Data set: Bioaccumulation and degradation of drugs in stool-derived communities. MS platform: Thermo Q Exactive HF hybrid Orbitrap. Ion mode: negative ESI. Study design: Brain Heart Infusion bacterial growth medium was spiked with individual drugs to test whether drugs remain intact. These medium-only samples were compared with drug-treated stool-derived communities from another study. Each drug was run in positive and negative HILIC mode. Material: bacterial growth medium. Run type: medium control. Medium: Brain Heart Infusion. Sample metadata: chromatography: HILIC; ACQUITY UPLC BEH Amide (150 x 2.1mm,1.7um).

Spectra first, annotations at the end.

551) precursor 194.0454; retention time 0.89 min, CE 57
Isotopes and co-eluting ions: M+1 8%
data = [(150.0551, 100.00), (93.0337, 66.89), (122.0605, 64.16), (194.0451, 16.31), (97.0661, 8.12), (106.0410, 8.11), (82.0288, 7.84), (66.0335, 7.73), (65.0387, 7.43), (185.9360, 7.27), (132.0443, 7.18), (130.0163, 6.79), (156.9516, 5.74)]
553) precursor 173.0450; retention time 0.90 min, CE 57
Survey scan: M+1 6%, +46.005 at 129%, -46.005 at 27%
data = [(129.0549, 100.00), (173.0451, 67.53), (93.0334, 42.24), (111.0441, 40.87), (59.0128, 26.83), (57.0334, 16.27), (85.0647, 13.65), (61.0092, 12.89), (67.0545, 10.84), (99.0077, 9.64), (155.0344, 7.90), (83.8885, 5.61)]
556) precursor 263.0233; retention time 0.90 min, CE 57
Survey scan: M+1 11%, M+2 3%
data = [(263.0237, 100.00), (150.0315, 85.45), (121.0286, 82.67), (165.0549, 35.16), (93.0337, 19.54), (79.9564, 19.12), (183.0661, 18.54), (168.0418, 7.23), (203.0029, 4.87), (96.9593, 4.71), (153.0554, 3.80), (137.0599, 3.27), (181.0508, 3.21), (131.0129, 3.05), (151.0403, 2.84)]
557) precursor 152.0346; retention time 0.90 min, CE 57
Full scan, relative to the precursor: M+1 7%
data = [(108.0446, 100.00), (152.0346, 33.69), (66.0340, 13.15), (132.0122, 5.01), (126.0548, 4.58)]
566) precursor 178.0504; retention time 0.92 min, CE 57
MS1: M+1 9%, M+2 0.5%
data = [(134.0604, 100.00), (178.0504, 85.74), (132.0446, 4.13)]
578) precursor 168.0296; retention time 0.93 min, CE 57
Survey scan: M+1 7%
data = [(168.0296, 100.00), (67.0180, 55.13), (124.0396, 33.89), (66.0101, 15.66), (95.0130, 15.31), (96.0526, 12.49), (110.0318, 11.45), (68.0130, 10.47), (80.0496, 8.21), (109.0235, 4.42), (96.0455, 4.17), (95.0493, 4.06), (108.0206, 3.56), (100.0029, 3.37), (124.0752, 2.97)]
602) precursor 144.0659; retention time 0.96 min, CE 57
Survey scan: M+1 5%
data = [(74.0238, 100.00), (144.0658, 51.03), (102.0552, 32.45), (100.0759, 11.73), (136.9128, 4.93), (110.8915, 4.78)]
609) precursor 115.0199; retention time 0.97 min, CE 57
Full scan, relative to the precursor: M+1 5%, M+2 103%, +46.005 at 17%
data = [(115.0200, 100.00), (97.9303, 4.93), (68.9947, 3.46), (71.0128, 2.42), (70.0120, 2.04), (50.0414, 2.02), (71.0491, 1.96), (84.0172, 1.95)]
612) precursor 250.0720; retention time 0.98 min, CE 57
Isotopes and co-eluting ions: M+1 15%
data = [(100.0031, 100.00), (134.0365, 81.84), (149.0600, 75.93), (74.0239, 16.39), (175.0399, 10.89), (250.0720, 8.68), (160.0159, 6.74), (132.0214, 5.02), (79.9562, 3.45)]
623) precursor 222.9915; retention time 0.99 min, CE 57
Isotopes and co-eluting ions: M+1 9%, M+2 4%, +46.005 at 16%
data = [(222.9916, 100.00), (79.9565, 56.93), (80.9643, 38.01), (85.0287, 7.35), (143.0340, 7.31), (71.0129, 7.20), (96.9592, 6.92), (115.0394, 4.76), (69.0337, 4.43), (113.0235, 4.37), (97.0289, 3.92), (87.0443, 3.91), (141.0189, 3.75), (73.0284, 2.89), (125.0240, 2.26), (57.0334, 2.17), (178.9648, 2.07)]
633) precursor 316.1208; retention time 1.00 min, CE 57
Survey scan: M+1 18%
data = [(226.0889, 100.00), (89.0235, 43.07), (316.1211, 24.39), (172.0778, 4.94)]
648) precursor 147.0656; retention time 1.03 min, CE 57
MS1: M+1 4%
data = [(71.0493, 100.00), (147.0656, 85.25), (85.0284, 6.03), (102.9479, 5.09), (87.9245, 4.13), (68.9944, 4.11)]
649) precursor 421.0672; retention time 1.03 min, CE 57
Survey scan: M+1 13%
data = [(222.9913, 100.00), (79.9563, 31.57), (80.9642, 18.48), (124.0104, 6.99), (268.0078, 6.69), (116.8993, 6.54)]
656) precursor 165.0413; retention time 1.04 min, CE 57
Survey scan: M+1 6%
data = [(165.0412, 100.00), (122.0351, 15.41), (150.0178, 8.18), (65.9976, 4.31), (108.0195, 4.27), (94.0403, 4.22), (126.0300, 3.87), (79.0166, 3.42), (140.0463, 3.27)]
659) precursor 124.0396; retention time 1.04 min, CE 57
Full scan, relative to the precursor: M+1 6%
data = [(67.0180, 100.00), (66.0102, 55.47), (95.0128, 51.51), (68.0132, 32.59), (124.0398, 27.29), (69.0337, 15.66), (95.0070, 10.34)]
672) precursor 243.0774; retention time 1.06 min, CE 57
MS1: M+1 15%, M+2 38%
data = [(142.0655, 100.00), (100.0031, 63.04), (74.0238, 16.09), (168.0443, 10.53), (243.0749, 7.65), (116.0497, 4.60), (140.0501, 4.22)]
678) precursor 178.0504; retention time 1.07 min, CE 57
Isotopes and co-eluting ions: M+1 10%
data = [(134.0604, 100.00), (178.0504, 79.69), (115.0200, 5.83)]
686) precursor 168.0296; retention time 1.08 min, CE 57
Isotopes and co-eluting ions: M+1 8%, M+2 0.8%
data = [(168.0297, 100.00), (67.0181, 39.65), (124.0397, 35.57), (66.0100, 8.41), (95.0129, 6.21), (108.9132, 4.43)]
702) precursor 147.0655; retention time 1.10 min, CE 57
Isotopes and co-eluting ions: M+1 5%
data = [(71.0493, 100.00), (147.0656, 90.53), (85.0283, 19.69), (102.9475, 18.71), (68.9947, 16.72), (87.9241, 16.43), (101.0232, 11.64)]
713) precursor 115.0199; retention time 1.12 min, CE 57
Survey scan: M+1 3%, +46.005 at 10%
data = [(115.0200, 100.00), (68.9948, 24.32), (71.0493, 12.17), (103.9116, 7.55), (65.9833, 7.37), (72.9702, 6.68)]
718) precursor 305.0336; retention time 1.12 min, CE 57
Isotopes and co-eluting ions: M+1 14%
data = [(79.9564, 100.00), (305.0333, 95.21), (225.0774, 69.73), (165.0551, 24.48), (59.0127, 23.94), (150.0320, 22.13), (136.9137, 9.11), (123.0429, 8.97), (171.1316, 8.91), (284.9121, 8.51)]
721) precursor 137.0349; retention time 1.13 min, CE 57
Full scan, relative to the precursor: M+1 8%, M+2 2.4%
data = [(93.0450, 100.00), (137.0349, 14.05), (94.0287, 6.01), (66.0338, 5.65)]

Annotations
551 (194.0454): Ion formula C9H8NO4-; adduct and structure open.
Fragment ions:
  194.0451 C9H8NO4- (precursor)
  150.0551 C8H8NO2- (CO2 lost)
  132.0443 C8H6NO- (CH2O3 lost)
  122.0605 C7H8NO- (C2O3 lost)
  93.0337 C6H5O- (C3H3NO3 lost)
  82.0288 C4H4NO- (C5H4O3 lost)
  66.0335 C4H4N- (C5H4O4 lost)
  65.0387 C5H5- (C4H3NO4 lost)
553 (173.0450): Ion formula C7H9O5-; adduct and structure open.
Fragment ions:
  173.0451 C7H9O5- (precursor)
  155.0344 C7H7O4- (H2O lost)
  129.0549 C6H9O3- (CO2 lost)
  111.0441 C6H7O2- (CH2O3 lost)
  99.0077 C4H3O3- (C3H6O2 lost)
  93.0334 C6H5O- (CH4O4 lost)
  85.0647 C5H9O- (C2O4 lost)
  67.0545 C5H7- (C2H2O5 lost)
  59.0128 C2H3O2- (C5H6O3 lost)
  57.0334 C3H5O- (C4H4O4 lost)
556 (263.0233): C9H11O7S-; most likely C9H12O7S as [M-H]-. No structure assigned.
Ranked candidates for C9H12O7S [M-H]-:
  COc1cc(C(O)COS(=O)(=O)O)ccc1O (in silico) (0.14)
  3-methoxy-4-hydroxyphenylglycol sulfate, COc1cc(C(CO)OS(=O)(=O)O)ccc1O (0.13)
  COc1cc(C(O)CO)ccc1OS(=O)(=O)O (0.11)
  something else (0.62)
Fragment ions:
  263.0237 C9H11O7S- (precursor)
  183.0661 C9H11O4- (SO3 lost)
  165.0549 C9H9O3- (H2O4S lost)
  153.0554 C8H9O3- (CH2O4S lost)
  121.0286 C7H5O2- (C2H6O5S lost)
  96.9593 HO4S- (C9H10O3 lost)
  93.0337 C6H5O- (C3H6O6S lost)
557 (152.0346): C7H6NO3-; most likely C7H7NO3 as [M-H]-. No structure assigned. (p = 0.99).
Ranked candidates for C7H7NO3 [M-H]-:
  3-amino-5-hydroxybenzoic acid, Nc1cc(O)cc(C(=O)O)c1 (0.13)
  1-Methyl-6-oxo-1,6-dihydropyridine-3-carboxylic acid, Cn1cc(C(=O)O)ccc1=O (0.09)
  7-oxo-1-azabicyclo[3.2.0]hept-2-ene-3-carboxylic acid, O=C(O)C1=CN2C(=O)CC2C1 (0.03)
  something else (0.75)
Fragment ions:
  152.0346 C7H6NO3- (precursor)
  108.0446 C6H6NO- (CO2 lost)
  66.0340 C4H4N- (C3H2O3 lost)
566 (178.0504): Ion formula C9H8NO3-; adduct and structure open. (p = 1.00).
Fragment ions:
  178.0504 C9H8NO3- (precursor)
  134.0604 C8H8NO- (CO2 lost)
  132.0446 C8H6NO- (CH2O2 lost)
578 (168.0296): Level 3: C7H7NO4 | [M-H]- | N-(2-furoyl)glycine or isomer | O=C(O)CNC(=O)c1ccco1. Compound class: Organic acids and derivatives / Carboxylic acids and derivatives.
Fragment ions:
  168.0296 C7H6NO4- (precursor)
  124.0396 C6H6NO2- (CO2 lost)
  100.0029 C3H2NO3- (C4H4O lost)
  96.0455 C5H6NO- (C2O3 lost)
  95.0130 C5H3O2- (C2H3NO2 lost)
  68.0130 C3H2NO- (C4H4O3 lost)
  67.0180 C4H3O- (C3H3NO3 lost)
602 (144.0659): Ion formula C6H10NO3-; adduct and structure open. Class: Carboxylic acids and derivatives.
Fragment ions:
  144.0658 C6H10NO3- (precursor)
  102.0552 C4H8NO2- (C2H2O lost)
  100.0759 C5H10NO- (CO2 lost)
  74.0238 C2H4NO2- (C4H6O lost)
609 (115.0199): No annotation.
612 (250.0720): Ion formula C12H12NO5-; adduct and structure open. Class: Carboxylic acids and derivatives. (p = 1.00).
Fragment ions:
  250.0720 C12H12NO5- (precursor)
  175.0399 C10H7O3- (C2H5NO2 lost)
  149.0600 C9H9O2- (C3H3NO3 lost)
  100.0031 C3H2NO3- (C9H10O2 lost)
  74.0239 C2H4NO2- (C10H8O3 lost)
623 (222.9915): Level 3: related to the [M-H]- ion of Dobesilic acid, O=S(=O)(O)c1cc(O)ccc1O, with +H2O2 (+34.0055 Da). Formula C6H8O7S, [M-H]-. The formula is firmer than the structure. May be an in-source fragment of 649.
Fragment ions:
  222.9916 C6H7O7S- (precursor)
  143.0340 C6H7O4- (SO3 lost)
  125.0240 C6H5O3- (H2O4S lost)
  97.0289 C5H5O2- (CH2O5S lost)
  85.0287 C4H5O2- (C2H2O5S lost)
  80.9643 HO3S- (C6H6O4 lost)
  69.0337 C4H5O- (C2H2O6S lost)
633 (316.1208): Unassigned.
648 (147.0656): Ion formula C6H11O4-; adduct and structure open. (p = 1.00).
Fragment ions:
  147.0656 C6H11O4- (precursor)
  85.0284 C4H5O2- (C2H6O2 lost)
  71.0493 C4H7O- (C2H4O3 lost)
649 (421.0672): No confident match or formula.
656 (165.0413): C6H5N4O2-; most likely C6H6N4O2 as [M-H]-. No structure assigned.
Ranked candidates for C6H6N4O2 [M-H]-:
  3-Methylxanthine, Cn1c(=O)[nH]c(=O)c2[nH]cnc21 (0.39)
  7-methylxanthine, Cn1cnc2nc(O)nc(O)c21 (0.06)
  4-methyl-1H-pyrazolo[4,5-d]pyrimidine-5,7-dione, Cn1c(=O)[nH]c(=O)c2[nH]ncc21 (0.06)
  3-methyl-7,9-dihydropurine-6,8-dione, Cn1cnc(=O)c2[nH]c(=O)[nH]c21 (0.05)
  something else (0.44)
Fragment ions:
  165.0412 C6H5N4O2- (precursor)
  126.0300 C4H4N3O2- (C2HN lost)
  122.0351 C5H4N3O- (HNCO lost)
  108.0195 C4H2N3O- (C2H3NO lost)
  94.0403 C4H4N3- (C2HNO2 lost)
  65.9976 C3NO- (C3H5N3O lost)
659 (124.0396): Ion formula C6H6NO2-; adduct and structure open.
Fragment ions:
  124.0398 C6H6NO2- (precursor)
  95.0128 C5H3O2- (CH3N lost)
  69.0337 C4H5O- (C2HNO lost)
  68.0132 C3H2NO- (C3H4O lost)
  67.0180 C4H3O- (C2H3NO lost)
672 (243.0774): Ion formula C13H11N2O3-; adduct and structure open.
Fragment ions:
  243.0749 C13H11N2O3- (precursor)
  168.0443 C11H6NO- (C2H5NO2 lost)
  142.0655 C10H8N- (C3H3NO3 lost)
  140.0501 C10H6N- (C3H5NO3 lost)
  116.0497 C8H6N- (C5H5NO3 lost)
  100.0031 C3H2NO3- (C10H9N lost)
  74.0238 C2H4NO2- (C11H7NO lost)
678 (178.0504): C9H8NO3-; most likely C9H9NO3 as [M-H]-. No structure assigned. (p = 0.93).
Ranked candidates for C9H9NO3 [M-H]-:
  O=C(O)c1cc2c(nc1O)CCC2 (0.12)
  4-Acetamidobenzoic acid, CC(=O)Nc1ccc(C(=O)O)cc1 (0.09)
  Hippuric acid, O=C(O)CNC(=O)c1ccccc1 (0.09)
  something else (0.70)
Fragment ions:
  178.0504 C9H8NO3- (precursor)
  134.0604 C8H8NO- (CO2 lost)
686 (168.0296): Ion formula C7H6NO4-; adduct and structure open. (p = 1.00).
Fragment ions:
  168.0297 C7H6NO4- (precursor)
  124.0397 C6H6NO2- (CO2 lost)
  95.0129 C5H3O2- (C2H3NO2 lost)
  67.0181 C4H3O- (C3H3NO3 lost)
702 (147.0655): Ion formula C6H11O4-; adduct and structure open. (p = 1.00).
Fragment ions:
  147.0656 C6H11O4- (precursor)
  101.0232 C4H5O3- (C2H6O lost)
  85.0283 C4H5O2- (C2H6O2 lost)
  71.0493 C4H7O- (C2H4O3 lost)
713 (115.0199): No annotation.
718 (305.0336): C11H13O8S-; most likely C11H14O8S as [M-H]-. No structure assigned. (p = 0.97).
Ranked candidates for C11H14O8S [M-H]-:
  COc1cc(C(O)COC(C)=O)ccc1OS(=O)(=O)O (in silico) (0.10)
  something else (0.90)
Fragment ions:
  305.0333 C11H13O8S- (precursor)
  225.0774 C11H13O5- (SO3 lost)
  165.0551 C9H9O3- (C2H4O5S lost)
  123.0429 C7H7O2- (C4H6O6S lost)
  59.0127 C2H3O2-
721 (137.0349): C6H5N2O2-; most likely C6H6N2O2 as [M-H]-. No structure assigned. (p = 0.99).
Ranked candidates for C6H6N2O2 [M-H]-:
  2-aminonicotinic acid, Nc1ncccc1C(=O)O (0.31)
  4-aminonicotinic acid, Nc1ccncc1C(=O)O (0.12)
  6-aminonicotinic acid, Nc1ccc(C(=O)O)cn1 (0.07)
  something else (0.50)
Fragment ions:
  137.0349 C6H5N2O2- (precursor)
  94.0287 C5H4NO- (HNCO lost)
  93.0450 C5H5N2- (CO2 lost)
  66.0338 C4H4N- (C2HNO2 lost)
